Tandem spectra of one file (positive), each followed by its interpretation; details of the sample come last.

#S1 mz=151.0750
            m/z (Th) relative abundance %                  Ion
             67.0550                  100 C5H7+ loss of C4H4O2
             95.0855                   88 C7H11+ loss of C2O2
             55.0548                   71 C4H7+ loss of C5H4O2
            123.0797                   50 C8H11O+ loss of CO
            105.0690                   43 C8H9+ loss of CH2O2
             43.0185                   43             C2H3O+
            151.0749                   38 C9H11O2+ precursor
             69.0345                   31 C4H5O+ loss of C5H6O
             83.0483                   25 C5H7O+ loss of C4H4O
             81.0699                   22 C6H9+ loss of C3H2O2
             77.0398                   21
             91.0537                   18 C7H7+ loss of C2H4O2
            108.0550                   17
             93.0687                   16 C7H9+ loss of C2H2O2
Assignment: Composition C9H11O2+; not identified further.
Possible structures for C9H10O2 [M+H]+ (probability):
  0.09 CC1=CC(=O)C(C)=C(C)C1=O
  0.03 CC=Cc1ccc(C)c(=O)o1 (in silico)
  0.88 not listed

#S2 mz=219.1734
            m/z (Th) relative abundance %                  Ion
            219.1731                  100 C15H23O+ precursor
            203.1416                   83 C14H19O+ loss of CH4
            121.1003                   14 C9H13+ loss of C6H10O
            161.0962                   13 C11H13O+ loss of C4H10
            128.8712                   13
            170.1098                   10
            105.0679                    9
            189.1210                    8
             56.9647                    8
            176.0795                    7
            145.0984                    6
             57.9360                    6
             93.0675                    6
            133.1001                    6 C10H13+ loss of C5H10O
Assignment: Composition C15H23O+; not identified further.

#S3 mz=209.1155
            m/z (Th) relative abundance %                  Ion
            111.0437                  100 C6H7O2+ loss of C6H10O
             93.0698                   76              C7H9+
            191.1053                   68 C12H15O2+ loss of H2O
            131.0847                   68 C10H11+ loss of C2H6O3
             83.0494                   60             C5H7O+
            107.0495                   42             C7H7O+
            163.1081                   41
            149.0954                   32 C10H13O+ loss of C2H4O2
             55.0184                   32             C3H3O+
            109.0639                   31             C7H9O+
            101.0238                   30            C4H5O3+
            107.0843                   26             C8H11+
            135.0794                   24 C9H11O+ loss of C3H6O2
            144.8625                   24
Assignment: Composition C12H17O3+; not identified further.

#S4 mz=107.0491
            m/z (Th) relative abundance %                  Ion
             77.0386                  100 C6H5+ loss of CH2O
            107.0491                   30   C7H7O+ precursor
             79.0541                   13   C6H7+ loss of CO
             55.0183                   10 C3H3O+ loss of C4H4
             51.0239                    7 C4H3+ loss of C3H4O
             91.0540                    4
Assignment: Composition C7H7O+; not identified further.

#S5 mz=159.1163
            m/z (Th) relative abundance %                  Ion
            117.0695                  100 C9H9+ loss of C3H6
             57.9349                   83
             91.0543                   53 C7H7+ loss of C5H8
             98.9603                   52
             55.0549                   33              C4H7+
            115.0536                   33 C9H7+ loss of C3H8
             96.9371                   28
            129.0688                   21 C10H9+ loss of C2H6
             52.9480                   21
            131.0856                   12 C10H11+ loss of C2H4
            159.1150                   10  C12H15+ precursor
            116.0604                   10
             65.0371                    7
             46.0298                    6
Assignment: Composition C12H15+; not identified further. May be an in-source fragment.

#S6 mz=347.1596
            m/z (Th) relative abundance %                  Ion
            215.1165                  100         C13H15N2O+
            315.1310                   14 C17H19N2O4+ loss of CH4O
            101.0226                   12            C4H5O3+
            269.1265                    9 C16H17N2O2+ loss of C2H6O3
            187.1230                    9          C12H15N2+
            216.1176                    6
            347.1639                    5
Assignment: Ion C18H23N2O5+, likely [M+H]+ of C18H22N2O5; structure open.

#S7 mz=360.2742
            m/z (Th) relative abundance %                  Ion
             85.0285                  100            C4H5O2+
            360.2726                   62 C19H38NO5+ precursor
            283.1895                   32 C16H27O4+ loss of C3H11NO
             60.0812                   21            C3H10N+
            163.1440                   12
             97.0654                   11             C6H9O+
            325.1787                    9
            109.1000                    9             C8H13+
            307.1713                    6
            121.0641                    6             C8H9O+
            241.0743                    5
            173.0983                    5
            175.0720                    5
             95.0847                    5             C7H11+
Assignment: CAR 12:0;O, C19H37NO5, [M+H]+; acylcarnitine by its class-specific fragments.

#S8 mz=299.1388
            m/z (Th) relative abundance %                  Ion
            299.1372                  100 C17H19N2O3+ precursor
            271.1430                   51 C16H19N2O2+ loss of CO
            212.1291                   14
            228.9947                   12
            225.1011                   10 C14H13N2O+ loss of C3H6O2
            284.1139                    8       C16H16N2O3+•
            256.1189                    7       C15H16N2O2+•
            282.1107                    7 C17H16NO3+ loss of NH3
            239.1151                    7
            240.1243                    7        C15H16N2O+•
            257.1281                    7 C15H17N2O2+ loss of C2H2O
            198.1130                    6
            222.0906                    5 C15H12NO+ loss of C2H7NO2
            197.1069                    5          C13H13N2+
Assignment: Ion C17H19N2O3+, likely [M+H]+ of C17H18N2O3; structure open.

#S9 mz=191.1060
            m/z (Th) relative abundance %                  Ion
            109.0640                  100 C7H9O+ loss of C5H6O
            107.0848                   92 C8H11+ loss of C4H4O2
            105.0680                   90
            130.0769                   80           C10H10+•
             79.0537                   77              C6H7+
            145.1008                   75 C11H13+ loss of CH2O2
             93.0691                   56 C7H9+ loss of C5H6O2
             67.0543                   51              C5H7+
             91.0533                   44              C7H7+
             43.0192                   41
            163.1098                   40
            121.0996                   37
            191.1066                   36 C12H15O2+ precursor
             77.0377                   35              C6H5+
Assignment: Composition C12H15O2+; not identified further.
Possible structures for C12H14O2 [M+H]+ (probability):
  0.46 CCC=Cc1oc(O)c2c1CCC=C2
  0.54 not listed

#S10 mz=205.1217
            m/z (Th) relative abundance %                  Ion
            107.0486                  100 C7H7O+ loss of C6H10O
            135.0794                   57 C9H11O+ loss of C4H6O
            159.0799                   36 C11H11O+ loss of C2H6O
            141.0680                   16
             79.0541                   10              C6H7+
            149.0601                   10 C9H9O2+ loss of C4H8
            163.1113                    9 C11H15O+ loss of C2H2O
            144.0559                    8
            133.0639                    7 C9H9O+ loss of C4H8O
            114.9750                    7
             77.0387                    6              C6H5+
            144.8566                    6
            205.1233                    6 C13H17O2+ precursor
            154.0748                    5
Assignment: Composition C13H17O2+; not identified further.

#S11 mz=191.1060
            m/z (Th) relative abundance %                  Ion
             59.0492                  100             C3H7O+
             41.0392                   51              C3H5+
             43.0180                   45             C2H3O+
             91.0550                   33              C7H7+
             93.0696                   28 C7H9+ loss of C5H6O2
             55.0175                   26             C3H3O+
             57.0697                   26              C4H9+
            163.1084                   25
            147.0798                   24 C10H11O+ loss of C2H4O
            131.0847                   21 C10H11+ loss of C2H4O2
             71.0499                   21             C4H7O+
            132.0587                   18
            105.0680                   18
            121.0998                   16 C9H13+ loss of C3H2O2
Assignment: Composition C12H15O2+; not identified further.

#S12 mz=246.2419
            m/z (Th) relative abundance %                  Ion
            246.2416                  100 C14H32NO2+ precursor
             88.0755                   28
            106.0853                   23
             70.0647                   16
             57.0700                   13              C4H9+
             43.0546                   10              C3H7+
            228.2307                    8 C14H30NO+ loss of H2O
            172.8609                    7
             71.0851                    7             C5H11+
            102.0910                    7
             44.0504                    5
            202.2156                    4 C12H28NO+ loss of C2H4O
             41.0394                    3              C3H5+
            128.8716                    3
Assignment: Composition C14H32NO2+; not identified further.

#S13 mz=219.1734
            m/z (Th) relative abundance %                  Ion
            219.1735                  100 C15H23O+ precursor
            203.1420                   83 C14H19O+ loss of CH4
            119.0839                   19
            187.1100                   12
            172.8569                   11
            173.0572                   10
            147.0775                    9
             67.0546                    9              C5H7+
            121.1021                    9 C9H13+ loss of C6H10O
            128.8707                    8
            145.1015                    8 C11H13+ loss of C4H10O
            203.1094                    7
            161.1289                    7
            188.1142                    7
Assignment: Composition C15H23O+; not identified further.

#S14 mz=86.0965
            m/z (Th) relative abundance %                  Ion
             41.0394                  100 C3H5+ loss of C2H7N
             44.0499                   62 C2H6N+ loss of C3H6
             40.9699                   54
             86.0973                   50  C5H12N+ precursor
             58.0646                   49 C3H8N+ loss of C2H4
             57.9429                   32
             44.0134                   31
             56.9352                   27
             53.9398                   21
             43.0555                   19
             58.0286                    9
Assignment: Ion C5H12N+, likely [M+H]+ of C5H11N; structure open.

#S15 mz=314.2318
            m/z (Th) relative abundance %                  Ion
             85.0285                  100            C4H5O2+
            153.1272                   14           C10H17O+
            171.1353                   13
             60.0807                   11            C3H10N+
            255.1572                   11 C14H23O4+ loss of C3H9N
            314.2303                   10 C17H32NO4+ precursor
            144.1013                   10          C7H14NO2+
             83.0847                    5             C6H11+
Assignment: CAR 10:1, C17H31NO4, [M+H]+; acylcarnitine by its class-specific fragments. The chain is known only by its carbons and double bonds.

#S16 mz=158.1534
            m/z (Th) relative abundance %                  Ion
             46.0295                  100             CH4NO+
             41.0394                  100              C3H5+
             57.0703                   85              C4H9+
             57.9349                   55
             96.9376                   52
             98.9617                   42
            102.0910                   34 C5H12NO+ loss of C4H8
             72.9867                   28
             44.0510                   17
             72.9365                   16
             52.9482                   12
             55.9339                    7
            130.0726                    6
             84.9434                    6
Assignment: Ion C9H20NO+, likely [M+H]+ of C9H19NO; structure open.
Possible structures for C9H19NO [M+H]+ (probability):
  0.17 N,N-dibutylformamide, CCCCN(C=O)CCCC
  0.06 N,N-bis(2-methylpropyl)formamide, CC(C)CN(C=O)CC(C)C
  0.77 not listed

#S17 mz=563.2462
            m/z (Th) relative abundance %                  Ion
            387.2122                  100        C21H32NaO5+
            563.2442                   38 C27H40NaO11+ precursor
            293.1852                   17         C19H26NaO+
            199.0195                   15          C6H8NaO6+
            388.2159                   13
Assignment: Ion C27H40NaO11+, likely [M+Na]+ of C27H40O11; structure open.
Possible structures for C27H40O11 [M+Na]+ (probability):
  0.16 Tetrahydroaldosterone-3-glucuronide, CC12CCC(OC3OC(C(=O)O)C(O)C(O)C3O)CC1CCC1C2C2CC3(C(O)O2)C(C(=O)CO)CCC13
  0.12 CC12CCC(O)CC1CCC1C2C(=O)CC2(C)C1CCC2(O)C(=O)COC1OC(C(=O)O)C(O)C(O)C1O
  0.72 not listed

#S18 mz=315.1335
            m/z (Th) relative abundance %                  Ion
            315.1319                  100 C17H19N2O4+ precursor
            297.1206                   89 C17H17N2O3+ loss of H2O
            269.1267                   64 C16H17N2O2+ loss of CH2O2
            287.1361                   18 C16H19N2O3+ loss of CO
            227.1134                    4
            255.1127                    4 C15H15N2O2+ loss of C2H4O2
Assignment: Ion C17H19N2O4+, likely [M+H]+ of C17H18N2O4; structure open.
Possible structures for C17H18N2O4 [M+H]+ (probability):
  0.21 C=CC1=C(C)C(=O)NC1=Cc1[nH]c(C=O)c(CCC(=O)O)c1C
  0.04 C=CC1=C(C)C(=Cc2[nH]c(C=O)c(CCC(=O)O)c2C)NC1=O
  0.75 not listed

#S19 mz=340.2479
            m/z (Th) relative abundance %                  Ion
             85.0285                  100            C4H5O2+
            340.2466                   25 C19H34NO4+ precursor
             60.0809                   13            C3H10N+
             95.0850                    8             C7H11+
            144.1029                    7          C7H14NO2+
             81.0694                    6              C6H9+
             83.0861                    4             C6H11+
            179.1426                    4           C12H19O+
            161.1300                    4
Assignment: Fragments are those of a acylcarnitine. Mass fits CAR 12:2, C19H33NO4, as [M+H]+.

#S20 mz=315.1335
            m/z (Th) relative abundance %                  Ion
            227.1165                  100 C14H15N2O+ loss of C3H4O3
            255.1114                   67 C15H15N2O2+ loss of C2H4O2
            269.1266                   49 C16H17N2O2+ loss of CH2O2
            272.1133                   23       C15H16N2O3+•
            210.0901                   22          C14H12NO+
            287.1367                   19 C16H19N2O3+ loss of CO
            270.1122                   13 C16H16NO3+ loss of CH3NO
            253.1320                   10 C16H17N2O+ loss of CH2O3
            241.1317                    9 C15H17N2O+ loss of C2H2O3
            224.1047                    9
            252.1003                    8 C16H14NO2+ loss of CH5NO2
            225.0569                    8
            297.1215                    8 C17H17N2O3+ loss of H2O
             85.0278                    8            C4H5O2+
Assignment: Ion C17H19N2O4+, likely [M+H]+ of C17H18N2O4; structure open. Class: Tetrapyrroles and derivatives.
Possible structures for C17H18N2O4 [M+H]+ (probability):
  0.18 C=CC1=C(C)C(=O)NC1=Cc1[nH]c(C=O)c(CCC(=O)O)c1C
  0.09 C=CC1=C(C)C(=Cc2[nH]c(C=O)c(CCC(=O)O)c2C)NC1=O
  0.73 not listed

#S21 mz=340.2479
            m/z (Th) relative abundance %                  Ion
             85.0285                  100            C4H5O2+
            340.2460                   35 C19H34NO4+ precursor
             60.0817                   14            C3H10N+
            137.1316                    9            C10H17+
             95.0858                    7             C7H11+
            179.1428                    7           C12H19O+
            119.0858                    7             C9H11+
            161.1328                    6            C12H17+
             83.0860                    5             C6H11+
             55.0550                    5              C4H7+
            123.0800                    4            C8H11O+
             57.0340                    4             C3H5O+
Assignment: acylcarnitine; CAR 12:2; C19H33NO4; [M+H]+.

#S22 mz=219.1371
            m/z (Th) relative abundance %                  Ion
            159.1154                  100 C12H15+ loss of C2H4O2
            121.0641                   70 C8H9O+ loss of C6H10O
            117.0695                   57              C9H9+
            177.0899                   34 C11H13O2+ loss of C3H6
            105.0698                   27              C8H9+
            131.0851                   23 C10H11+ loss of C4H8O2
            145.0623                   18
             91.0540                   18              C7H7+
             43.0546                   14              C3H7+
            118.0762                   13            C9H10+•
             55.0545                    9              C4H7+
            119.0853                    7             C9H11+
             79.0555                    7
             93.0698                    6              C7H9+
Assignment: Composition C14H19O2+; not identified further.

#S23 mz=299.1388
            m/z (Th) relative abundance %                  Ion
            299.1367                  100 C17H19N2O3+ precursor
            271.1430                   43 C16H19N2O2+ loss of CO
            225.0968                   12
            211.1235                   11 C14H15N2+ loss of C3H4O3
            257.1284                    9 C15H17N2O2+ loss of C2H2O
            107.0859                    8             C8H11+
            284.1132                    8       C16H16N2O3+•
            211.1400                    8
             95.0849                    8             C7H11+
            240.1234                    6        C15H16N2O+•
            254.1165                    6 C16H16NO2+ loss of CH3NO
            239.1163                    6 C15H15N2O+ loss of C2H4O2
            211.0906                    6
            255.1177                    6
Assignment: Ion C17H19N2O3+, likely [M+H]+ of C17H18N2O3; structure open.

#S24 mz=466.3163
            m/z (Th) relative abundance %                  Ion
            412.2826                  100 C26H38NO3+ loss of 3 H2O
            337.2505                   52           C24H33O+
            319.2411                   31            C24H31+
            430.2929                   23 C26H40NO4+ loss of 2 H2O
             76.0405                   21
            413.2864                   11
            209.1325                   11            C16H17+
            158.0786                    8
            199.1475                    7            C15H19+
            227.1429                    6           C16H19O+
            159.1169                    6            C12H15+
            355.2604                    6
            295.2045                    5
            121.1011                    4
Assignment: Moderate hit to glycocholic acid, CC(CCC(=O)NCC(=O)O)C1CCC2C3C(O)CC4CC(O)CCC4(C)C3CC(O)C12C; C26H43NO6 as [M+H]+. The formula is firmer than the structure. Belongs to Steroids and steroid derivatives.

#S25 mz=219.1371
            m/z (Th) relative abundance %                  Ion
            117.0694                  100              C9H9+
            135.0799                   86 C9H11O+ loss of C5H8O
             91.0547                   61              C7H7+
            203.1412                   50
            121.0641                   42 C8H9O+ loss of C6H10O
             81.0693                   39              C6H9+
            161.1302                   39
            173.1298                   36
            131.0851                   35 C10H11+ loss of C4H8O2
            219.1365                   34 C14H19O2+ precursor
             55.0548                   34              C4H7+
            183.1174                   32 C14H15+ loss of 2 H2O
             97.0650                   31             C6H9O+
             67.0534                   30              C5H7+
Assignment: Ion C14H19O2+, likely [M+H]+ of C14H18O2; structure open.

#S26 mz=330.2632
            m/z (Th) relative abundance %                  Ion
             85.0282                  100            C4H5O2+
            330.2614                   27 C18H36NO4+ precursor
            299.1356                   23
             60.0812                   11            C3H10N+
            271.1877                    8 C15H27O4+ loss of C3H9N
             95.0848                    7             C7H11+
            271.1441                    5
Assignment: CAR 11:0, C18H35NO4, [M+H]+; acylcarnitine by its class-specific fragments.

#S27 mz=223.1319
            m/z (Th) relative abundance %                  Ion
             53.0391                  100              C4H5+
             67.0543                   91              C5H7+
             81.0336                   85             C5H5O+
             95.0858                   66             C7H11+
             81.0706                   34              C6H9+
             55.0184                   32             C3H3O+
             79.0541                   30              C6H7+
             93.0706                   27              C7H9+
            105.0720                   26
            107.0870                   25
            133.1004                   25 C10H13+ loss of C3H6O3
            131.0853                   20 C10H11+ loss of C3H8O3
            207.0323                   17
             43.0555                   17
Assignment: Composition C13H19O3+; not identified further.

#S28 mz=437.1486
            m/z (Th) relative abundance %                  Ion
            207.0905                  100
            235.0966                   86
            180.0793                   14
            190.0643                    9            C14H8N+
            206.0830                    6
            178.0763                    5
            236.0980                    4
Assignment: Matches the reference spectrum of Losartan carboxylic acid. Formula C22H21ClN6O2, ion [M+H]+, structure c1(C(=O)O)c(Cl)nc(CCCC)n1Cc1ccc(-c2ccccc2-c2nn[nH]n2)cc1. Isomers are not excluded. Class: Benzenoids > Benzene and substituted derivatives.

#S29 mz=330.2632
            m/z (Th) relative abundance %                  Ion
             85.0286                  100            C4H5O2+
             98.9841                   45
            330.2621                   20 C18H36NO4+ precursor
            299.1361                   16
            271.1890                   15 C15H27O4+ loss of C3H9N
             60.0813                   12            C3H10N+
            283.1062                    8
             69.0708                    4              C5H9+
Assignment: acylcarnitine; CAR 11:0; C18H35NO4; [M+H]+. Branching and the place of the chain on the backbone are not determined.

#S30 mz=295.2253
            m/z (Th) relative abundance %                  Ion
             55.0548                  100              C4H7+
             71.0859                   98             C5H11+
             43.0546                   84              C3H7+
            135.1153                   65            C10H15+
             79.0537                   57              C6H7+
             95.0850                   57             C7H11+
            107.0844                   56             C8H11+
             93.0695                   51              C7H9+
            111.0811                   50            C7H11O+
             67.0542                   49              C5H7+
            119.0869                   43
            109.1009                   41             C8H13+
            151.1097                   41
             69.0709                   41              C5H9+
Assignment: Ion C18H31O3+, likely [M+H]+ of C18H30O3; structure open.

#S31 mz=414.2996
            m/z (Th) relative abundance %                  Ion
             76.0393                  100           C2H6NO2+
            175.1473                   79            C13H19+
            414.2966                   61 C26H40NO3+ precursor
            119.0845                   60             C9H11+
            135.1173                   58            C10H15+
            201.1602                   57
             81.0691                   56              C6H9+
            339.2648                   53 C24H35O+ loss of C2H5NO2
            121.1004                   51             C9H13+
            158.0798                   46          C7H12NO3+
            147.1164                   38            C11H15+
            169.0855                   31           C9H13O3+
            224.1260                   30         C12H18NO3+
            123.0424                   30
Assignment: Glycoursodeoxycholic acid, CC(CCC(=O)NCC(=O)O)C1CCC2C3C(O)CC4CC(O)CCC4(C)C3CCC12C or a close isomer (C26H43NO5, [M+H-2H2O]+). Class: Steroids and steroid derivatives.
Possible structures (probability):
  0.48 Glycoursodeoxycholic acid, CC(CCC(=O)NCC(=O)O)C1CCC2C3C(O)CC4CC(O)CCC4(C)C3CCC12C as [M+H-2H2O]+
  0.17 CC(CCC(=O)NCC(=O)O)C1CCC2C3CC=C4CC(O)CCC4(C)C3CCC12C as [M+H-H2O]+
  0.11 Glycohyodeoxycholic acid, CC(CCC(=O)NCC(=O)O)C1CCC2C3CC(O)C4CC(O)CCC4(C)C3CCC12C as [M+H-2H2O]+
  0.24 not listed

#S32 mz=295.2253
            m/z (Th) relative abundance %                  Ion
            121.1010                  100             C9H13+
            277.2146                   63 C18H29O2+ loss of H2O
            137.0963                   62            C9H13O+
             83.0858                   61             C6H11+
             93.0692                   50              C7H9+
             43.0186                   47             C2H3O+
            135.1148                   46
             95.0842                   45             C7H11+
             97.0993                   42
            123.0813                   40            C8H11O+
            123.1158                   39             C9H15+
            161.1327                   38            C12H17+
             81.0706                   37              C6H9+
            109.0996                   37
Assignment: Composition C18H31O3+; not identified further.

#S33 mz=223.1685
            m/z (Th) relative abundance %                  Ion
             95.0852                  100             C7H11+
             93.0698                   81              C7H9+
             79.0547                   71              C6H7+
            121.1024                   62
             43.0555                   62
             81.0697                   59              C6H9+
             67.0549                   47              C5H7+
            107.0852                   45             C8H11+
            135.0783                   36
             71.0857                   34             C5H11+
            109.0633                   29             C7H9O+
            107.0488                   28             C7H7O+
            131.0848                   24
            207.0323                   23
Assignment: Composition C14H23O2+; not identified further.

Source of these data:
Organism: Homo sapiens
Mass spectrometer: 6545 Q-TOF LC/MS
Dataset: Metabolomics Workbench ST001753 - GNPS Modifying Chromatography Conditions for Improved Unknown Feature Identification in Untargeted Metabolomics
